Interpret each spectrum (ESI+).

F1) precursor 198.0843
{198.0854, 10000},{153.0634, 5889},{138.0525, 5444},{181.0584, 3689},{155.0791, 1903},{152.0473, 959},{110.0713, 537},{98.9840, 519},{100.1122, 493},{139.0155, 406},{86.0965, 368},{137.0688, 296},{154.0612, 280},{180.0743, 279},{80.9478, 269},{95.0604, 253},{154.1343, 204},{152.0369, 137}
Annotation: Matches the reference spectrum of Citrulline. Formula C6H13N3O3, ion [M+Na]+, structure NC(=O)NCCCC(N)C(=O)O. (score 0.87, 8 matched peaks). Retention time: 39 s.
Peak formulas, by exact mass: 198.0854: C6H13N3NaO3+ precursor | 181.0584: C6H10N2NaO3+ loss of NH3 | 180.0743: C6H11N3NaO2+ loss of H2O | 155.0791: C5H12N2NaO2+ loss of HNCO | 153.0634: C5H10N2NaO2+ loss of CH3NO | 138.0525: C5H9NNaO2+ loss of CH4N2O | 137.0688: C5H10N2NaO+ loss of CH3NO2

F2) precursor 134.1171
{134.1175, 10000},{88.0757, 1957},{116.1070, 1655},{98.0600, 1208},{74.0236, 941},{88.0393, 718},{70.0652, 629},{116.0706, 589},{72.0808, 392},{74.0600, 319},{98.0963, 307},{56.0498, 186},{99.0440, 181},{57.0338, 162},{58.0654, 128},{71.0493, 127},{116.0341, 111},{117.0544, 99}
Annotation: C6H16NO2+; most likely C6H15NO2 as [M+H]+. No structure assigned. Retention time: 41 s.
Peak formulas, by exact mass: 134.1175: C6H16NO2+ precursor | 116.1070: C6H14NO+ loss of H2O | 98.0963: C6H12N+ loss of 2 H2O | 88.0757: C4H10NO+ loss of C2H6O | 74.0600: C3H8NO+ loss of C3H8O | 72.0808: C4H10N+ loss of C2H6O2 | 71.0493: C4H7O+ loss of C2H9NO | 70.0652: C4H8N+ loss of C2H8O2 | 58.0654: C3H8N+ loss of C3H8O2 | 57.0338: C3H5O+ loss of C3H11NO | 56.0498: C3H6N+ loss of C3H10O2
Possible structures for C6H15NO2 [M+H]+ (probability): CC(C)NC(C)C(O)O (in silico): 8% | 2-(propylamino)propane-1,1-diol, CCCNC(C)C(O)O: 6% | other: 86%

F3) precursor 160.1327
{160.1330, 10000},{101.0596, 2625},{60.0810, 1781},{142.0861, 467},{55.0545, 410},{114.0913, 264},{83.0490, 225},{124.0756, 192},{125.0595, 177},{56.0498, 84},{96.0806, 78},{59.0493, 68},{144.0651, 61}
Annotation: Ion formula C8H18NO2+; adduct and structure open. Retention time: 41 s.
Peak formulas, by exact mass: 160.1330: C8H18NO2+ precursor | 114.0913: C6H12NO+ loss of C2H6O | 101.0596: C5H9O2+ loss of C3H9N | 83.0490: C5H7O+ loss of C3H11NO | 60.0810: C3H10N+ | 55.0545: C4H7+

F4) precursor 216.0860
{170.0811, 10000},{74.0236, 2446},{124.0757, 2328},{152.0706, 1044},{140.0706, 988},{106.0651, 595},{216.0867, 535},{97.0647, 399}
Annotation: C9H14NO5+; most likely C9H13NO5 as [M+H]+. No structure assigned. Retention time: 43 s.
Peak formulas, by exact mass: 216.0867: C9H14NO5+ precursor | 170.0811: C8H12NO3+ loss of CH2O2 | 152.0706: C8H10NO2+ loss of CH2O2 + H2O | 140.0706: C7H10NO2+ loss of C2H4O3 | 124.0757: C7H10NO+ loss of C2H4O4 | 106.0651: C7H8N+ | 74.0236: C2H4NO2+

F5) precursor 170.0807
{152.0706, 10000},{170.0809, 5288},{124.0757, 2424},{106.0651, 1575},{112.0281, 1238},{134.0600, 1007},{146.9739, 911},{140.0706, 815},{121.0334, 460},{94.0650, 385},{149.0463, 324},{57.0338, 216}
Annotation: Ion formula C8H12NO3+; adduct and structure open. Retention time: 43 s.
Peak formulas, by exact mass: 170.0809: C8H12NO3+ precursor | 152.0706: C8H10NO2+ loss of H2O | 140.0706: C7H10NO2+ loss of CH2O | 134.0600: C8H8NO+ loss of 2 H2O | 124.0757: C7H10NO+ loss of CH2O2 | 106.0651: C7H8N+ loss of CH2O2 + H2O

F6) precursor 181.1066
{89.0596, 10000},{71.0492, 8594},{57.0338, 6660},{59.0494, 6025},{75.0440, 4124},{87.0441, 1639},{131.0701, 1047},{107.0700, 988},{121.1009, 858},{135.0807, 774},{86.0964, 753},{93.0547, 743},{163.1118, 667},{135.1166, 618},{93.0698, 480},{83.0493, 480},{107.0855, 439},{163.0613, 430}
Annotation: C7H17O5+; most likely C7H16O5 as [M+H]+. No structure assigned. Retention time: 43 s.
Peak formulas, by exact mass: 131.0701: C6H11O3+ loss of CH6O2 | 107.0700: C4H11O3+ loss of C3H6O2 | 93.0547: C3H9O3+ loss of C4H8O2 | 89.0596: C4H9O2+ loss of C3H8O3 | 87.0441: C4H7O2+ loss of C3H10O3 | 83.0493: C5H7O+ loss of C2H10O4 | 75.0440: C3H7O2+ | 71.0492: C4H7O+ | 59.0494: C3H7O+ | 57.0338: C3H5O+
Possible structures for C7H16O5 [M+H]+ (probability): 3-(2-hydroxy-3-methoxypropoxy)propane-1,2-diol, COCC(O)COCC(O)CO: 7% | 3-[(2S)-3-hydroxy-2-methoxypropoxy]propane-1,2-diol, COC(CO)COCC(O)CO: 4% | other: 89%

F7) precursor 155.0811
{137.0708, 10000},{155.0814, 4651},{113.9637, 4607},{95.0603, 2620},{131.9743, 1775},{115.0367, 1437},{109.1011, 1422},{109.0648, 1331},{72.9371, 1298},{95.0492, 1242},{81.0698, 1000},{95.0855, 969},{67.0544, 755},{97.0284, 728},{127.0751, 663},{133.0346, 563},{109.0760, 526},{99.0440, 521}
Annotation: C7H11N2O2+; most likely C7H10N2O2 as [M+H]+. No structure assigned. Retention time: 44 s.
Peak formulas, by exact mass: 155.0814: C7H11N2O2+ precursor | 137.0708: C7H9N2O+ loss of H2O | 109.0760: C6H9N2+ loss of CH2O2 | 99.0440: C5H7O2+ loss of C2H4N2 | 97.0284: C5H5O2+ loss of C2H6N2 | 95.0603: C5H7N2+ loss of C2H4O2 | 95.0492: C6H7O+ loss of CH4N2O | 81.0698: C6H9+ loss of CH2N2O2 | 67.0544: C5H7+ loss of C2H4N2O2

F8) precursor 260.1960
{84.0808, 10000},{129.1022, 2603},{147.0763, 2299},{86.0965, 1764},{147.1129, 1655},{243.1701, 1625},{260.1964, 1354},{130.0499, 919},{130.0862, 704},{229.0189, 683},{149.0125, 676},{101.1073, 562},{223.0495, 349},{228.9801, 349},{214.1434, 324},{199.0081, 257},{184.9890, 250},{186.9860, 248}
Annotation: C12H26N3O3+; most likely C12H25N3O3 as [M+H]+. No structure assigned. Retention time: 46 s.
Peak formulas, by exact mass: 260.1964: C12H26N3O3+ precursor | 243.1701: C12H23N2O3+ loss of NH3 | 147.1129: C6H15N2O2+ | 147.0763: C5H11N2O3+ | 130.0862: C6H12NO2+ | 130.0499: C5H8NO3+ | 129.1022: C6H13N2O+ | 101.1073: C5H13N2+ | 86.0965: C5H12N+ | 84.0808: C5H10N+

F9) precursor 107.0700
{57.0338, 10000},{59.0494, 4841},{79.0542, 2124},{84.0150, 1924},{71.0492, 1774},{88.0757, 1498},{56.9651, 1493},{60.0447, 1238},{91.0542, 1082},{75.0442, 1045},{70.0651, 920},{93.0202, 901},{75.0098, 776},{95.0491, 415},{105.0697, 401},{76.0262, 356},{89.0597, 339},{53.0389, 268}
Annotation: C4H11O3+; most likely C4H10O3 as [M+H]+. No structure assigned. Class: Organooxygen compounds. Retention time: 47 s.
Peak formulas, by exact mass: 75.0442: C3H7O2+ loss of CH4O | 71.0492: C4H7O+ loss of 2 H2O | 59.0494: C3H7O+ loss of CH4O2 | 57.0338: C3H5O+ loss of CH6O2
Possible structures for C4H10O3 [M+H]+ (probability): 1-Deoxy-threitol, CC(O)C(O)CO: 44% | 1,2,4-Butanetriol, OCCC(O)CO: 7% | 2-(hydroxymethyl)propane-1,3-diol, OCC(CO)CO: 3% | other: 46%

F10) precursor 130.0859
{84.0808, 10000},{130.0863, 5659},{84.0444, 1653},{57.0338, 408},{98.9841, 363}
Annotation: Ion formula C6H12NO2+; adduct and structure open. Class: Carboxylic acids and derivatives. Retention time: 48 s.
Peak formulas, by exact mass: 130.0863: C6H12NO2+ precursor | 84.0808: C5H10N+ loss of CH2O2 | 84.0444: C4H6NO+ loss of C2H6O | 57.0338: C3H5O+ loss of C3H7NO

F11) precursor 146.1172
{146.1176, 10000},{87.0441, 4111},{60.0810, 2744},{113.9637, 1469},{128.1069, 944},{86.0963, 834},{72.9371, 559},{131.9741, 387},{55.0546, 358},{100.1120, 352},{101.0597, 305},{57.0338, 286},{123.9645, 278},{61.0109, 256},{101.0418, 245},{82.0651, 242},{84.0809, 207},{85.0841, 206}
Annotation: Ion formula C7H16NO2+; adduct and structure open. Retention time: 48 s.
Peak formulas, by exact mass: 146.1176: C7H16NO2+ precursor | 128.1069: C7H14NO+ loss of H2O | 101.0597: C5H9O2+ loss of C2H7N | 100.1120: C6H14N+ loss of CH2O2 | 87.0441: C4H7O2+ loss of C3H9N | 86.0963: C5H12N+ loss of C2H4O2 | 84.0809: C5H10N+ loss of C2H6O2 | 82.0651: C5H8N+ loss of C2H8O2 | 60.0810: C3H10N+ loss of C4H6O2 | 57.0338: C3H5O+ loss of C4H11NO | 55.0546: C4H7+ loss of C3H9NO2

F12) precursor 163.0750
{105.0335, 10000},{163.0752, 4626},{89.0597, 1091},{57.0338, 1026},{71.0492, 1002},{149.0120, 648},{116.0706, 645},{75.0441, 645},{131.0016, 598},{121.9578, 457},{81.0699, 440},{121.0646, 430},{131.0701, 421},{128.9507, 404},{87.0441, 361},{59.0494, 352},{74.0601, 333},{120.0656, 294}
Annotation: Ion formula C10H11O2+; adduct and structure open. Retention time: 48 s.
Peak formulas, by exact mass: 163.0752: C10H11O2+ precursor | 121.0646: C8H9O+ loss of C2H2O | 105.0335: C7H5O+ loss of C3H6O | 81.0699: C6H9+ loss of C4H2O2 | 75.0441: C3H7O2+ loss of C7H4 | 71.0492: C4H7O+ loss of C6H4O | 57.0338: C3H5O+
Possible structures for C10H10O2 [M+H]+ (probability): Benzoylacetone, CC(=O)CC(=O)c1ccccc1: 35% | Allyl benzoate, C=CCOC(=O)c1ccccc1: 15% | other: 50%

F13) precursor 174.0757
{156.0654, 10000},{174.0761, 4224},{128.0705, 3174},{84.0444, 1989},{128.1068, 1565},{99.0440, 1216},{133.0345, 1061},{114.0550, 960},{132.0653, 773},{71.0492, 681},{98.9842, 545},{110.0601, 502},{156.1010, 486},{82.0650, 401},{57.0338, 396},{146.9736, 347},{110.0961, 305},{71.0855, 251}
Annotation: Ion formula C7H12NO4+; adduct and structure open. Retention time: 49 s.
Peak formulas, by exact mass: 174.0761: C7H12NO4+ precursor | 156.0654: C7H10NO3+ loss of H2O | 132.0653: C5H10NO3+ loss of C2H2O | 128.0705: C6H10NO2+ loss of CH2O2 | 114.0550: C5H8NO2+ loss of C2H4O2 | 110.0601: C6H8NO+ loss of CH2O2 + H2O | 99.0440: C5H7O2+ loss of C2H5NO2 | 84.0444: C4H6NO+ loss of C3H6O3 | 82.0650: C5H8N+ loss of C2H4O4 | 71.0492: C4H7O+

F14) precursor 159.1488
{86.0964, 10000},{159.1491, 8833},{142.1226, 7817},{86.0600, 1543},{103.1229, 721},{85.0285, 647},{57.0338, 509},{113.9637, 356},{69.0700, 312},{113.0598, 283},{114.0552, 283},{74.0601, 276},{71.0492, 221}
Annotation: [M+H]+ of C3:0 Cadaverine (C8H18N2O); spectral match. CCC(=O)NCCCCCN. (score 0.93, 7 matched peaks). Retention time: 57 s.
Peak formulas, by exact mass: 159.1491: C8H19N2O+ precursor | 142.1226: C8H16NO+ loss of NH3 | 103.1229: C5H15N2+ (piece *NCCCCCN) | 86.0964: C5H12N+ (piece *CCCCCN) | 86.0600: C4H8NO+ (piece *CNC(=O)CC) | 74.0601: C3H8NO+ loss of C5H11N | 69.0700: C5H9+ loss of C3H10N2O | 57.0338: C3H5O+

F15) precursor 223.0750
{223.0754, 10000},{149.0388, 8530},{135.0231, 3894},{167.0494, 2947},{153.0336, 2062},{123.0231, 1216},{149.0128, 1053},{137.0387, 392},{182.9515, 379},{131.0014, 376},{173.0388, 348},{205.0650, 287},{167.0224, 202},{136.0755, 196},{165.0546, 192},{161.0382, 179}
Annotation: Ion formula C10H16NaO2S+; adduct and structure open. This ion alone may not settle the call. Retention time: 58 s.
Peak formulas, by exact mass: 223.0754: C10H16NaO2S+ precursor | 167.0494: C7H12NaOS+ loss of C3H4O | 153.0336: C6H10NaOS+ loss of C4H6O | 149.0388: C7H10NaS+ loss of C3H6O2 | 137.0387: C6H10NaS+ loss of C4H6O2 | 135.0231: C6H8NaS+ loss of C4H8O2 | 123.0231: C5H8NaS+

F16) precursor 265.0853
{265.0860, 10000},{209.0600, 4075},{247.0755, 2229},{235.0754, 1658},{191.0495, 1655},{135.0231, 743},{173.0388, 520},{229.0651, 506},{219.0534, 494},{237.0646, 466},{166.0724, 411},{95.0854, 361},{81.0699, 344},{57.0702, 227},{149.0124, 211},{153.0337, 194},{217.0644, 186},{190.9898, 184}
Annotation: Level 4: C17H13O3+. Retention time: 60 s.
Peak formulas, by exact mass: 265.0860: C17H13O3+ precursor | 247.0755: C17H11O2+ loss of H2O | 235.0754: C16H11O2+ loss of CH2O | 229.0651: C17H9O+ loss of 2 H2O | 217.0644: C16H9O+ loss of CH4O2 | 209.0600: C14H9O2+ loss of C3H4O

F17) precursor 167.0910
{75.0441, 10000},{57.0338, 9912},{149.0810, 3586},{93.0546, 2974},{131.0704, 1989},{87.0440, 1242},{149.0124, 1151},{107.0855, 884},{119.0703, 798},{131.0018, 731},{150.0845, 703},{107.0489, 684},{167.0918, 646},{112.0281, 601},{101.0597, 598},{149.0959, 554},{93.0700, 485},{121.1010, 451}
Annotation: C6H15O5+; most likely C6H14O5 as [M+H]+. No structure assigned. Retention time: 62 s.
Peak formulas, by exact mass: 167.0918: C6H15O5+ precursor | 149.0810: C6H13O4+ loss of H2O | 131.0704: C6H11O3+ loss of 2 H2O | 119.0703: C5H11O3+ loss of CH4O2 | 101.0597: C5H9O2+ loss of CH6O3 | 93.0546: C3H9O3+ loss of C3H6O2 | 87.0440: C4H7O2+ loss of C2H8O3 | 75.0441: C3H7O2+ loss of C3H8O3 | 57.0338: C3H5O+
Possible structures for C6H14O5 [M+H]+ (probability): Diglycerol, OCC(O)COCC(O)CO: 48% | other: 52%

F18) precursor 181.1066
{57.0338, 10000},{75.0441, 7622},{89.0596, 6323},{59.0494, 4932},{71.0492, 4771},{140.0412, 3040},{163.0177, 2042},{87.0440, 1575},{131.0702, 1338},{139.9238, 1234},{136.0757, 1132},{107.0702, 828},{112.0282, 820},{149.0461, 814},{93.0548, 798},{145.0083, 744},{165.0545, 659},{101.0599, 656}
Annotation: C7H17O5+; most likely C7H16O5 as [M+H]+. No structure assigned. Retention time: 79 s.
Peak formulas, by exact mass: 131.0702: C6H11O3+ loss of CH6O2 | 107.0702: C4H11O3+ loss of C3H6O2 | 101.0599: C5H9O2+ loss of C2H8O3 | 93.0548: C3H9O3+ loss of C4H8O2 | 89.0596: C4H9O2+ loss of C3H8O3 | 87.0440: C4H7O2+ loss of C3H10O3 | 75.0441: C3H7O2+ | 71.0492: C4H7O+ | 59.0494: C3H7O+ | 57.0338: C3H5O+
Possible structures for C7H16O5 [M+H]+ (probability): 3-(2-hydroxy-3-methoxypropoxy)propane-1,2-diol, COCC(O)COCC(O)CO: 12% | 3-[(2S)-3-hydroxy-2-methoxypropoxy]propane-1,2-diol, COC(CO)COCC(O)CO: 8% | COCC(CO)OC(CO)CO (in silico): 3% | other: 77%

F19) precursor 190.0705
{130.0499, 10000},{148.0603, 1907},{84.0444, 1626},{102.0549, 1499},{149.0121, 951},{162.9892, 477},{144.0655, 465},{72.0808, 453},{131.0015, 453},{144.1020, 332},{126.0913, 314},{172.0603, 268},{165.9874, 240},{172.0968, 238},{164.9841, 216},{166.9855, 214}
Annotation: N-acetyl-dl-glutamic acid, C7H11NO5, [M+H]+, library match (level 2). SMILES CC(=O)NC(CCC(=O)O)C(=O)O Isomers are not excluded. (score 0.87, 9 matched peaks). Retention time: 80 s.
Peak formulas, by exact mass: 172.0603: C7H10NO4+ loss of H2O | 148.0603: C5H10NO4+ loss of C2H2O | 144.0655: C6H10NO3+ loss of CH2O2 | 130.0499: C5H8NO3+ (piece *CC(NC(C)=O)C(=O)O) | 102.0549: C4H8NO2+ loss of C3H4O3 | 84.0444: C4H6NO+

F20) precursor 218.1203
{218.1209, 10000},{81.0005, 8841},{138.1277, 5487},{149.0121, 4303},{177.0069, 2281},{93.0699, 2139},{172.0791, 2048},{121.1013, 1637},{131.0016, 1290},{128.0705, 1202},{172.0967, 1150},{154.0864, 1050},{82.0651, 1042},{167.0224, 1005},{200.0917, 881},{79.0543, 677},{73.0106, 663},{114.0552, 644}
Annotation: C10H20NO2S+; most likely C10H19NO2S as [M+H]+. No structure assigned. Retention time: 82 s.
Peak formulas, by exact mass: 218.1209: C10H20NO2S+ precursor | 172.0791: C8H14NOS+ loss of C2H6O | 154.0864: C8H12NO2+ loss of C2H8S | 138.1277: C9H16N+ loss of CH4O2S | 128.0705: C6H10NO2+ loss of C4H10S | 121.1013: C9H13+ loss of CH7NO2S | 114.0552: C5H8NO2+ | 93.0699: C7H9+ | 82.0651: C5H8N+ | 81.0005: CH5O2S+ | 79.0543: C6H7+ | 73.0106: C3H5S+
Possible structures for C10H19NO2S [M+H]+ (probability): 9-methylsulfonylnonanenitrile, CS(=O)(=O)CCCCCCCCC#N: 46% | other: 54%

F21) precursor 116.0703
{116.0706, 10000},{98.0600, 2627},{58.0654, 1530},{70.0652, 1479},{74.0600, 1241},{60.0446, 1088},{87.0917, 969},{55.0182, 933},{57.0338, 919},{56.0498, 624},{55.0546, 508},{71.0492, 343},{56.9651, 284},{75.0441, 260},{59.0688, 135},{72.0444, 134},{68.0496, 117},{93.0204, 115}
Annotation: Ion formula C5H10NO2+; adduct and structure open. Retention time: 89 s.
Peak formulas, by exact mass: 116.0706: C5H10NO2+ precursor | 98.0600: C5H8NO+ loss of H2O | 75.0441: C3H7O2+ loss of C2H3N | 74.0600: C3H8NO+ loss of C2H2O | 72.0444: C3H6NO+ loss of C2H4O | 71.0492: C4H7O+ loss of CH3NO | 70.0652: C4H8N+ loss of CH2O2 | 68.0496: C4H6N+ loss of CH4O2 | 60.0446: C2H6NO+ loss of C3H4O | 58.0654: C3H8N+ loss of C2H2O2 | 57.0338: C3H5O+ loss of C2H5NO | 56.0498: C3H6N+ loss of C2H4O2 | 55.0546: C4H7+ loss of CH3NO2 | 55.0182: C3H3O+ loss of C2H7NO

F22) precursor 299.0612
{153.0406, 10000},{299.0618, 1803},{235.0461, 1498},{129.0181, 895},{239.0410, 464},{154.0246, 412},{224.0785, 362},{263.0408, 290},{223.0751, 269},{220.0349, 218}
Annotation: C10H11N4O7+; most likely C10H10N4O7 as [M+H]+. No structure assigned. Retention time: 115 s.
Peak formulas, by exact mass: 299.0618: C10H11N4O7+ precursor | 239.0410: C8H7N4O5+ loss of C2H4O2 | 235.0461: C9H7N4O4+ loss of CH2O2 + H2O | 154.0246: C5H4N3O3+ | 153.0406: C5H5N4O2+ | 129.0181: C5H5O4+

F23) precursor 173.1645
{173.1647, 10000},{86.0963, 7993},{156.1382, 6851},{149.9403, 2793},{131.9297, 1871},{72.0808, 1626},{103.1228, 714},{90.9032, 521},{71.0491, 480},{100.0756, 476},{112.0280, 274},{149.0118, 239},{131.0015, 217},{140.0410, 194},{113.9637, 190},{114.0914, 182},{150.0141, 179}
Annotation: C9H21N2O+; most likely C9H20N2O as [M+H]+. No structure assigned. Retention time: 129 s.
Peak formulas, by exact mass: 173.1647: C9H21N2O+ precursor | 156.1382: C9H18NO+ loss of NH3 | 103.1228: C5H15N2+ loss of C4H6O | 100.0756: C5H10NO+ loss of C4H11N | 86.0963: C5H12N+ loss of C4H9NO | 72.0808: C4H10N+ | 71.0491: C4H7O+
Possible structures for C9H20N2O [M+H]+ (probability): N-(5-aminopentyl)butanamide, CCCC(=O)NCCCCCN (in silico): 11% | N-(5-aminopentyl)-2-methylpropanamide, CC(C)C(=O)NCCCCCN: 5% | other: 84%

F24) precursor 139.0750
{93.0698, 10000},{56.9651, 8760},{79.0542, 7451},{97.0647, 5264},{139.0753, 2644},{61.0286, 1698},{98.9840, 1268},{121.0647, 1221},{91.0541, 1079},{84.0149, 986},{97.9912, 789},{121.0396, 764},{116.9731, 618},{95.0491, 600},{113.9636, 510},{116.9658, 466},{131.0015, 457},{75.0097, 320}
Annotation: Ion formula C8H11O2+; adduct and structure open. Retention time: 134 s.
Peak formulas, by exact mass: 139.0753: C8H11O2+ precursor | 121.0647: C8H9O+ loss of H2O | 97.0647: C6H9O+ loss of C2H2O | 95.0491: C6H7O+ loss of C2H4O | 93.0698: C7H9+ loss of CH2O2 | 91.0541: C7H7+ loss of CH4O2 | 79.0542: C6H7+ loss of C2H4O2 | 61.0286: C2H5O2+ loss of C6H6

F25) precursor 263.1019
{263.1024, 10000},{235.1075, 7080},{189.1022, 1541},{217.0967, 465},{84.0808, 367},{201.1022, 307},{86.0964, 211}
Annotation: Ion formula C13H15N2O4+; adduct and structure open. Retention time: 135 s.
Peak formulas, by exact mass: 263.1024: C13H15N2O4+ precursor | 235.1075: C12H15N2O3+ loss of CO | 217.0967: C12H13N2O2+ loss of CH2O2 | 201.1022: C12H13N2O+ loss of CH2O3 | 189.1022: C11H13N2O+ loss of C2H2O3 | 84.0808: C5H10N+

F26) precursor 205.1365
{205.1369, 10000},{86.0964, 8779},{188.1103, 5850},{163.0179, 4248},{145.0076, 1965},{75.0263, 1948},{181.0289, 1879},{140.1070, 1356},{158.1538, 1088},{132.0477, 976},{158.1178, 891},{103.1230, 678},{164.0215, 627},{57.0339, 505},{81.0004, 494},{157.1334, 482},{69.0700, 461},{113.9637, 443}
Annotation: C9H21N2OS+; most likely C9H20N2OS as [M+H]+. No structure assigned. Class: Carboximidic acids and derivatives. Retention time: 137 s.
Peak formulas, by exact mass: 205.1369: C9H21N2OS+ precursor | 188.1103: C9H18NOS+ loss of NH3 | 158.1538: C9H20NO+ loss of HNS | 157.1334: C8H17N2O+ loss of CH4S | 140.1070: C8H14NO+ loss of CH7NS | 132.0477: C5H10NOS+ loss of C4H11N | 103.1230: C5H15N2+ | 86.0964: C5H12N+ | 75.0263: C3H7S+ | 69.0700: C5H9+ | 57.0339: C3H5O+
Possible structures for C9H20N2OS [M+H]+ (probability): CSCCC(=O)NCCCCCN (in silico): 20% | N-(5-aminopentyl)-2-ethylsulfanylacetamide, CCSCC(=O)NCCCCCN: 5% | other: 75%

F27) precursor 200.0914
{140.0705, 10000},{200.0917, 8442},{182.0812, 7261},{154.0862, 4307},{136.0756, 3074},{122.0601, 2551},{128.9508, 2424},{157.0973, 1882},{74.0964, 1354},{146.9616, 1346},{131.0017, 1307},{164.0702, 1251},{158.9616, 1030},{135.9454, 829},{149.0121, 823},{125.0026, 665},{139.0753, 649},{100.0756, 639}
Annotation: Ion formula C9H14NO4+; adduct and structure open. Retention time: 137 s.
Peak formulas, by exact mass: 200.0917: C9H14NO4+ precursor | 182.0812: C9H12NO3+ loss of H2O | 164.0702: C9H10NO2+ loss of 2 H2O | 154.0862: C8H12NO2+ loss of CH2O2 | 140.0705: C7H10NO2+ loss of C2H4O2 | 139.0753: C8H11O2+ loss of CH3NO2 | 136.0756: C8H10NO+ loss of CH2O2 + H2O | 122.0601: C7H8NO+ loss of C2H6O3 | 100.0756: C5H10NO+

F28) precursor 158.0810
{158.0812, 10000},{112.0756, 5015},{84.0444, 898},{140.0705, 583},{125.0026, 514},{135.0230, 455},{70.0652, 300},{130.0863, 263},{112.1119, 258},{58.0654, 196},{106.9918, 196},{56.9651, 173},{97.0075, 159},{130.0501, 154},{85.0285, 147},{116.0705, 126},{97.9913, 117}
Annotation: Ion formula C7H12NO3+; adduct and structure open. Class: Carboxylic acids and derivatives. Retention time: 138 s.
Peak formulas, by exact mass: 158.0812: C7H12NO3+ precursor | 140.0705: C7H10NO2+ loss of H2O | 130.0863: C6H12NO2+ loss of CO | 112.0756: C6H10NO+ loss of CH2O2 | 84.0444: C4H6NO+ loss of C3H6O2 | 70.0652: C4H8N+ loss of C3H4O3
Possible structures (probability): 2-(ethylamino)pentanedioic acid, CCNC(CCC(=O)O)C(=O)O as [M+H-H2O]+: 10% | 1-ethyl-5-oxopyrrolidine-2-carboxylic acid, CCN1C(=O)CCC1C(=O)O as [M+H]+: 6% | other: 84%

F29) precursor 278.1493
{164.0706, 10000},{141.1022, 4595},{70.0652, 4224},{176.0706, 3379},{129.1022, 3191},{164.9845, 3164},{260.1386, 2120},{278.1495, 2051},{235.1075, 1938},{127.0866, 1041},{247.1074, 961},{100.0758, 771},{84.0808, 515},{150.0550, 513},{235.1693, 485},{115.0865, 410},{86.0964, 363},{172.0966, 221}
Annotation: C14H20N3O3+; most likely C14H19N3O3 as [M+H]+. No structure assigned. Retention time: 140 s.
Peak formulas, by exact mass: 278.1495: C14H20N3O3+ precursor | 260.1386: C14H18N3O2+ loss of H2O | 247.1074: C13H15N2O3+ loss of CH5N | 235.1075: C12H15N2O3+ loss of C2H5N | 176.0706: C10H10NO2+ | 164.0706: C9H10NO2+ | 150.0550: C8H8NO2+ | 141.1022: C7H13N2O+ | 129.1022: C6H13N2O+ | 127.0866: C6H11N2O+ | 115.0865: C5H11N2O+ | 100.0758: C5H10NO+ | 84.0808: C5H10N+ | 70.0652: C4H8N+

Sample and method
Organism: Mandrillus sphinx
Mass spectrometer: Q Exactive
Preparation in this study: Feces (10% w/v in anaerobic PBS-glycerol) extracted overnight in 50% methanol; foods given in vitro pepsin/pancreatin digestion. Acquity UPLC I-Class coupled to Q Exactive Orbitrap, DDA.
Method: LC-MS/MS, Q Exactive, DDA
Extract: 50% methanol
Material: feces
Project: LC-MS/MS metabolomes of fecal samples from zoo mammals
